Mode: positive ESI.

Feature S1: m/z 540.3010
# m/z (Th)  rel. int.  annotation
69.0341  188  C4H5O+
85.0288  140  C4H5O2+
87.0445  345  C4H7O2+
97.0287  274  C5H5O2+
115.0390  844  C5H7O3+
119.0855  146  C9H11+
133.0494  826  C5H9O4+
175.1479  814  C13H19+
193.1585  1000  C13H21O+
211.1690  322  C13H23O2+
Call: C24H46NO12+; most likely C24H42O12 as [M+NH4]+. No structure assigned. RT 260 s.

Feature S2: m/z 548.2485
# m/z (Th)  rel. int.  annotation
93.0701  47  C7H9+
121.1010  77  C9H13+
149.0960  30
202.0859  76  C12H12NO2+
207.0669  11
220.0964  1000  C12H14NO3+
382.1481  74  C18H24NO8+
530.2378  469  C28H36NO9+ (loss of H2O)
548.2470  159  C28H38NO10+ (precursor)
Call: Ion formula C28H38NO10+; adduct and structure open. RT 262 s.

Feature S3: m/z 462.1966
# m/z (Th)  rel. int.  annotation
55.0185  23
59.0498  19
85.0286  19
163.0751  352  C10H11O2+
175.0752  38
189.0543  104  C11H9O3+
205.0856  1000  C12H13O3+
207.0651  40  C11H11O4+
247.0960  577  C14H15O4+
265.1065  791  C14H17O5+
Call: C20H32NO11+; most likely C20H28O11 as [M+NH4]+. No structure assigned. RT 263 s.

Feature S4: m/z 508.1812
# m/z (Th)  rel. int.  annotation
109.0285  10
188.0703  177  C11H10NO2+
200.0701  17
210.0909  23
242.1169  1000  C15H16NO2+
260.1276  907  C15H18NO3+
422.1801  33
464.1906  69  C23H30NO9+ (loss of CO2)
508.1806  346  C24H30NO11+ (precursor)
Call: C24H30NO11+; most likely C24H29NO11 as [M+H]+. No structure assigned. Class: Quinolines and derivatives. RT 266 s.
Candidates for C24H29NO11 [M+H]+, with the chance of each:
COc1c2c(nc3ccccc13)OC(C(C)(C)OC1OC(COC(=O)CC(=O)O)C(O)C(O)C1O)C2 (in silico), p=9%
COc1c2c(nc3ccccc13)OC(C)(C)C(OC1OC(COC(=O)CC(=O)O)C(O)C(O)C1O)C2 (in silico), p=6%
other, p=85%

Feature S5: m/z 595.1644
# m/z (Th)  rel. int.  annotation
287.0544  1000  C15H11O6+
313.0698  67  C17H13O6+
343.0810  278  C18H15O7+
367.0793  112
397.0914  65  C21H17O8+
409.0921  42
427.1024  104  C22H19O9+
445.1120  186  C22H21O10+
463.1226  305  C22H23O11+
595.1640  77  C27H31O15+ (precursor)
Call: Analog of Polygalaxanthone XI (COc1cc2c(=O)c3c(O)c(C4OC(CO)C(O)C(O)C4OC4OCC(O)(CO)C4O)c(O)cc3oc2cc1O); mass difference +26.0157, +C2H2. Ion C27H31O15+, neutral C27H30O15. The scaffold is a hypothesis. RT 264 s.

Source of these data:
Sample origin: Citrus hystrix
Instrument: Orbitrap Fusion
Setting: botanical garden, adult live plants
Material: stem
Title: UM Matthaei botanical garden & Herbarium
Tags: Plant peptides
